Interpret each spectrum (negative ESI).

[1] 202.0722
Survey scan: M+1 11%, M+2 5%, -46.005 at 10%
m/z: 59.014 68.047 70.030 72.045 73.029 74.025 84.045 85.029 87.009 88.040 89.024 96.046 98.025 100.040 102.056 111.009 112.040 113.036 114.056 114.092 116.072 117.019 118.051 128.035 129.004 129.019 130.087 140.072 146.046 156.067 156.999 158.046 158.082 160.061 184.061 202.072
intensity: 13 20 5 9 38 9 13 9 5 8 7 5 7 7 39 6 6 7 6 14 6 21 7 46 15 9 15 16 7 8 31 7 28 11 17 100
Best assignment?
The ion is C8H12NO5-. (p = 1.00). RT = 56 s Collision energy 30.
Peaks:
- 202.072 precursor
- 184.061 C8H10NO4- (H2O lost)
- 160.061 C6H10NO4- (C2H2O lost)
- 158.082 C7H12NO3- (CO2 lost)
- 158.046 C6H8NO4- (C2H4O lost)
- 156.067 C7H10NO3- (CH2O2 lost)
- 146.046 C5H8NO4- (C3H4O lost)
- 140.072 C7H10NO2- (CH2O3 lost)
- 130.087 C6H12NO2- (C2O3 lost)
- 129.019 C5H5O4- (C3H7NO lost)
- 128.035 C5H6NO3- (C3H6O2 lost)
- 118.051 C4H8NO3- (C4H4O2 lost)
- 117.019 C4H5O4- (C4H7NO lost)
- 116.072 C5H10NO2- (C3H2O3 lost)
- 114.092 C6H12NO- (C2O4 lost)
- 114.056 C5H8NO2- (C3H4O3 lost)
- 112.040 C5H6NO2- (C3H6O3 lost)
- 111.009 C5H3O3- (C3H9NO2 lost)
- 102.056 C4H8NO2-
- 100.040 C4H6NO2-
- 98.025 C4H4NO2-
- 96.046 C5H6NO-
- 89.024 C3H5O3-
- 88.040 C3H6NO2-
- 87.009 C3H3O3-
- 85.029 C4H5O2-
- 84.045 C4H6NO-
- 74.025 C2H4NO2-
- 73.029 C3H5O2-
- 72.045 C3H6NO-
- 70.030 C3H4NO-
- 59.014 C2H3O2-

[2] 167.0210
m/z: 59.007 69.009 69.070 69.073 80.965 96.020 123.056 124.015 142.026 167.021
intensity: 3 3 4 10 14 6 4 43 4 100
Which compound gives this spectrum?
Likely formula C5H4N4O3 ([M-H]-, ion C5H3N4O3-). (p = 0.95). RT = 58 s Collision energy 30.
Chance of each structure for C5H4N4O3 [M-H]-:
- Uric acid, O=c1[nH]c(=O)c2[nH]c(O)nc2[nH]1 (24%)
- 7-oxido-3,7-dihydropurin-7-ium-2,6-dione, O=c1[nH]c2c(c(=O)[nH]1)[NH+]([O-])C=N2 (5%)
- not listed (71%)
Peaks:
- 167.021 precursor
- 124.015 C4H2N3O2- (HNCO lost)
- 96.020 C3H2N3O- (C2HNO2 lost)
- 69.009 C2HN2O- (C3H2N2O2 lost)

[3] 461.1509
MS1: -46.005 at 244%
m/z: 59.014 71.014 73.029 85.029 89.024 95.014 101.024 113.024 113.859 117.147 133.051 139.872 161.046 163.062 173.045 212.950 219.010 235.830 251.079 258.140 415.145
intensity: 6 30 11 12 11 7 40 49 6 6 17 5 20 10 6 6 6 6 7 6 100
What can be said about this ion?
The ion is C16H29O15-. (p = 0.99). RT = 77 s Collision energy 30.
Peaks:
- 415.145 C15H27O13- (CH2O2 lost)
- 173.045 C7H9O5-
- 163.062 C6H11O5-
- 161.046 C6H9O5-
- 133.051 C5H9O4-
- 113.024 C5H5O3-
- 101.024 C4H5O3-
- 95.014 C5H3O2-
- 89.024 C3H5O3-
- 85.029 C4H5O2-
- 73.029 C3H5O2-
- 71.014 C3H3O2-
- 59.014 C2H3O2-

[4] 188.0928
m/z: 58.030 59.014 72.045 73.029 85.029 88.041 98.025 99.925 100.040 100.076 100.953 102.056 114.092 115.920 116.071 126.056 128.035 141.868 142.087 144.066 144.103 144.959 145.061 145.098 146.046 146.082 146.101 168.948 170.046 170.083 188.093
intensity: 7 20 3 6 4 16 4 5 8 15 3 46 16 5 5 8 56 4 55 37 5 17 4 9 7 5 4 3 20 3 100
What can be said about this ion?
The ion is C8H14NO4-. (p = 1.00). RT = 60 s Collision energy 30.
Peaks:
- 188.093 precursor
- 170.083 C8H12NO3- (H2O lost)
- 146.082 C6H12NO3- (C2H2O lost)
- 146.046 C5H8NO4- (C3H6 lost)
- 144.103 C7H14NO2- (CO2 lost)
- 144.066 C6H10NO3- (C2H4O lost)
- 142.087 C7H12NO2- (CH2O2 lost)
- 128.035 C5H6NO3- (C3H8O lost)
- 126.056 C6H8NO2- (C2H6O2 lost)
- 116.071 C5H10NO2- (C3H4O2 lost)
- 114.092 C6H12NO- (C2H2O3 lost)
- 102.056 C4H8NO2- (C4H6O2 lost)
- 100.076 C5H10NO- (C3H4O3 lost)
- 100.040 C4H6NO2- (C4H8O2 lost)
- 98.025 C4H4NO2- (C4H10O2 lost)
- 88.041 C3H6NO2-
- 85.029 C4H5O2-
- 73.029 C3H5O2-
- 72.045 C3H6NO-
- 59.014 C2H3O2-
- 58.030 C2H4NO-

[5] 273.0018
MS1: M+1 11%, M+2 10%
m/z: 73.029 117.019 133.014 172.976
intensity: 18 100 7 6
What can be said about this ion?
Ion C6H10O10P-; neutral C6H11O10P, RDBE 2; structure open. RT = 57 s Collision energy 30.
Peaks:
- 133.014 C4H5O5-
- 117.019 C4H5O4-
- 73.029 C3H5O2-

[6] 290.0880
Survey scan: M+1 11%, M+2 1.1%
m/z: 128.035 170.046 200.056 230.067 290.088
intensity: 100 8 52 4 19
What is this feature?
Likely formula C11H17NO8 ([M-H]-, ion C11H16NO8-). (p = 0.97). RT = 76 s Collision energy 30.
Chance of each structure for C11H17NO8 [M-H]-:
- O=C(O)C1CCC(=O)N1CC1(O)OCC(O)C(O)C1O (21%)
- N-Fructosyl pyroglutamate, O=C(O)C1CCC(=O)N1CC1(O)OC(CO)C(O)C1O (15%)
- O=C(CN1C(=O)CCC1C(=O)O)C(O)C(O)C(O)CO (9%)
- O=CC(O)C(O)C(O)C(O)COC(=O)C1CCC(=O)N1 (3%)
- not listed (52%)
Peaks:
- 290.088 precursor
- 230.067 C9H12NO6- (C2H4O2 lost)
- 200.056 C8H10NO5- (C3H6O3 lost)
- 170.046 C7H8NO4-
- 128.035 C5H6NO3-

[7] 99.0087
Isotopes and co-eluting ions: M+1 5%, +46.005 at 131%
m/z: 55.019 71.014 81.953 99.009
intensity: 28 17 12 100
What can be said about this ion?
Likely formula C4H4O3 ([M-H]-, ion C4H3O3-). (p = 0.95). RT = 60 s Collision energy 30.
Chance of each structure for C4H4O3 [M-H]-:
- Succinic anhydride, O=C1CCC(=O)O1 (48%)
- Vinylglyoxylate, C=CC(=O)C(=O)O (13%)
- 4-oxobut-3-enoic acid, O=C=CCC(=O)O (4%)
- not listed (35%)
Peaks:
- 99.009 precursor
- 71.014 C3H3O2- (CO lost)
- 55.019 C3H3O- (CO2 lost)

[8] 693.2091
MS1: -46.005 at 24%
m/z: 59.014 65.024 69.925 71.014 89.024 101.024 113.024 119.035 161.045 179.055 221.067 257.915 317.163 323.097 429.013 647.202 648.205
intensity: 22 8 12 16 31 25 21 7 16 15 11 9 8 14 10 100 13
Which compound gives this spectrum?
The ion is C25H41O22-. (p = 0.96). RT = 58 s Collision energy 30.
Peaks:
- 647.202 C24H39O20- (CH2O2 lost)
- 323.097 C12H19O10-
- 221.067 C8H13O7-
- 179.055 C6H11O6-
- 161.045 C6H9O5-
- 119.035 C4H7O4-
- 113.024 C5H5O3-
- 101.024 C4H5O3-
- 89.024 C3H5O3-
- 71.014 C3H3O2-
- 65.024 CH5O3-
- 59.014 C2H3O2-

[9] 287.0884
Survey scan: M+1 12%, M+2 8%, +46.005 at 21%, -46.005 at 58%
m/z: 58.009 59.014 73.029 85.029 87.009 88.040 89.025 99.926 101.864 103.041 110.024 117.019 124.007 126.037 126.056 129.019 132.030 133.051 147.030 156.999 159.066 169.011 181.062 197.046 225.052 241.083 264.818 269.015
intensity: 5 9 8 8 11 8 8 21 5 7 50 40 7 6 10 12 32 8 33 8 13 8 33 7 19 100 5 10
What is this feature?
The ion is C11H15N2O7-. (p = 1.00). RT = 58 s Collision energy 30.
Peaks:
- 241.083 C10H13N2O5- (CH2O2 lost)
- 225.052 C9H9N2O5- (C2H6O2 lost)
- 197.046 C9H9O5- (C2H6N2O2 lost)
- 181.062 C8H9N2O3-
- 159.066 C7H11O4-
- 147.030 C5H7O5-
- 133.051 C5H9O4-
- 132.030 C4H6NO4-
- 129.019 C5H5O4-
- 126.056 C6H8NO2-
- 117.019 C4H5O4-
- 110.024 C5H4NO2-
- 89.025 C3H5O3-
- 88.040 C3H6NO2-
- 87.009 C3H3O3-
- 85.029 C4H5O2-
- 73.029 C3H5O2-
- 59.014 C2H3O2-

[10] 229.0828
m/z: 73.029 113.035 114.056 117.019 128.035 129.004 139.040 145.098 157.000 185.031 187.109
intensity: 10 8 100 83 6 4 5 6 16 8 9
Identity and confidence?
Likely formula C9H14N2O5 ([M-H]-, ion C9H13N2O5-). (p = 0.92). RT = 58 s Collision energy 30.
Chance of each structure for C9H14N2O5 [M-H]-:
- Aspartyl-proline, NC(CC(=O)O)C(=O)N1CCCC1C(=O)O (48%)
- not listed (52%)
Peaks:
- 145.098 C6H13N2O2- (C3O3 lost)
- 139.040 C7H7O3- (C2H6N2O2 lost)
- 128.035 C5H6NO3-
- 117.019 C4H5O4-
- 114.056 C5H8NO2-
- 113.035 C4H5N2O2-
- 73.029 C3H5O2-

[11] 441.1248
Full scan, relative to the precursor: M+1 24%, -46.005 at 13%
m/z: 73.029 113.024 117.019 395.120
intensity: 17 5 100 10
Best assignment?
The ion is C16H25O14-. (p = 0.98). RT = 56 s Collision energy 30.
Peaks:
- 395.120 C15H23O12- (CH2O2 lost)
- 117.019 C4H5O4-
- 113.024 C5H5O3-
- 73.029 C3H5O2-

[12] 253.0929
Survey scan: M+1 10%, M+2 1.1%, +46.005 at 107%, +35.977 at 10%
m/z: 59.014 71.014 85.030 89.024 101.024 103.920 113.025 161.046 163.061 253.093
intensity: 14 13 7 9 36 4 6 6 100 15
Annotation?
The ion is C9H17O8-. (p = 0.99). RT = 72 s Collision energy 30.
Chance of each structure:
- 6-ethenoxyhexane-1,2,3,4,5-pentol, C=COCC(O)C(O)C(O)C(O)CO as [M+HCOO]- (30%)
- 1-(2,3-dihydroxypropoxy)-3,4,5,6-tetrahydroxyhexan-2-one, O=C(COCC(O)CO)C(O)C(O)C(O)CO as [M-H]- (5%)
- monogalactosylglycerol, OCC1OC(C(O)(CO)CO)C(O)C(O)C1O as [M-H]- (4%)
- not listed (61%)
Peaks:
- 253.093 precursor
- 163.061 C6H11O5- (C3H6O3 lost)
- 161.046 C6H9O5- (C3H8O3 lost)
- 113.025 C5H5O3-
- 101.024 C4H5O3-
- 89.024 C3H5O3-
- 85.030 C4H5O2-
- 71.014 C3H3O2-
- 59.014 C2H3O2-

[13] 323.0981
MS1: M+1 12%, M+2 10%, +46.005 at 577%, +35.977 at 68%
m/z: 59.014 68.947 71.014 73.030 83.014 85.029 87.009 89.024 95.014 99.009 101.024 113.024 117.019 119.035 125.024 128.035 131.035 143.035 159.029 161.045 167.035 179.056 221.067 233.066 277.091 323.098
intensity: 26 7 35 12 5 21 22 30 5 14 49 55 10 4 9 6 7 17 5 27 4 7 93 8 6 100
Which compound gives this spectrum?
The ion is C12H19O10-. (p = 1.00). RT = 57 s Collision energy 30.
Peaks:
- 323.098 precursor
- 233.066 C9H13O7- (C3H6O3 lost)
- 221.067 C8H13O7-
- 179.056 C6H11O6-
- 167.035 C8H7O4-
- 161.045 C6H9O5-
- 159.029 C6H7O5-
- 143.035 C6H7O4-
- 131.035 C5H7O4-
- 125.024 C6H5O3-
- 119.035 C4H7O4-
- 117.019 C4H5O4-
- 113.024 C5H5O3-
- 101.024 C4H5O3-
- 99.009 C4H3O3-
- 95.014 C5H3O2-
- 89.024 C3H5O3-
- 87.009 C3H3O3-
- 85.029 C4H5O2-
- 83.014 C4H3O2-
- 73.030 C3H5O2-
- 71.014 C3H3O2-
- 59.014 C2H3O2-

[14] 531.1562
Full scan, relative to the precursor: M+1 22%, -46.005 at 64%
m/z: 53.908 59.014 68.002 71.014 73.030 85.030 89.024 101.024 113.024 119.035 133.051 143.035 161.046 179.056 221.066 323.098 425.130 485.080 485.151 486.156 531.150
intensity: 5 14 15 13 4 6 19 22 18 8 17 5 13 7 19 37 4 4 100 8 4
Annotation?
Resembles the [M+HCOO]- spectrum of Melezitose (OCC1OC(OC2C(O)C(CO)OC2(CO)OC2OC(CO)C(O)C(O)C2O)C(O)C(O)C1O, m/z 549.1672); the precursor differs by -H2O. Ion formula C19H31O17-. The scaffold is a hypothesis. RT = 77 s Collision energy 30.
Peaks:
- 531.150 precursor
- 485.151 C18H29O15- (CH2O2 lost)
- 323.098 C12H19O10-
- 179.056 C6H11O6-
- 161.046 C6H9O5-
- 143.035 C6H7O4-
- 119.035 C4H7O4-
- 113.024 C5H5O3-
- 101.024 C4H5O3-
- 89.024 C3H5O3-
- 85.030 C4H5O2-
- 73.030 C3H5O2-
- 71.014 C3H3O2-
- 59.014 C2H3O2-

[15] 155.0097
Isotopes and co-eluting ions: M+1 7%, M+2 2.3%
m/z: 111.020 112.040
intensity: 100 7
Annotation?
Likely formula C5H4N2O4 ([M-H]-, ion C5H3N2O4-). (p = 0.99). RT = 76 s Collision energy 30.
Chance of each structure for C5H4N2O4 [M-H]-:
- Orotic acid, O=C(O)c1cc(O)nc(O)n1 (36%)
- not listed (64%)
Peaks:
- 111.020 C4H3N2O2- (CO2 lost)

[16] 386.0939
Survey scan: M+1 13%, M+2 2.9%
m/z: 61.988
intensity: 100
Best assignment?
Level 4: C12H20NO13-. RT = 65 s Collision energy 30.

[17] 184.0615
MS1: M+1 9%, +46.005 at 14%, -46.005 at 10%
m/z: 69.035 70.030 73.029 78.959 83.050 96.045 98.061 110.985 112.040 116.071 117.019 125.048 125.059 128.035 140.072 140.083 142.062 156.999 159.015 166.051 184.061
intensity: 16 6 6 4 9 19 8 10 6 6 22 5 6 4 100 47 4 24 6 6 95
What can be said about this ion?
The ion is C8H10NO4-. (p = 1.00). RT = 58 s Collision energy 30.
Peaks:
- 184.061 precursor
- 166.051 C8H8NO3- (H2O lost)
- 140.072 C7H10NO2- (CO2 lost)
- 128.035 C5H6NO3- (C3H4O lost)
- 117.019 C4H5O4- (C4H5N lost)
- 112.040 C5H6NO2- (C3H4O2 lost)
- 98.061 C5H8NO- (C3H2O3 lost)
- 96.045 C5H6NO- (C3H4O3 lost)
- 83.050 C5H7O-
- 73.029 C3H5O2-
- 70.030 C3H4NO-
- 69.035 C4H5O-

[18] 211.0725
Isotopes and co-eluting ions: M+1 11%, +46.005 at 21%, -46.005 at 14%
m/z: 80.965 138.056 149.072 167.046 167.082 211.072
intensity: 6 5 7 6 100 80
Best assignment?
The ion is C9H11N2O4-. (p = 1.00). RT = 56 s Collision energy 30.
Peaks:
- 211.072 precursor
- 167.082 C8H11N2O2- (CO2 lost)
- 167.046 C7H7N2O3- (C2H4O lost)
- 149.072 C8H9N2O- (CH2O3 lost)
- 138.056 C7H8NO2- (C2H3NO2 lost)

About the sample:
Instrument: Thermo Scientific Q Exactive Plus
Accession: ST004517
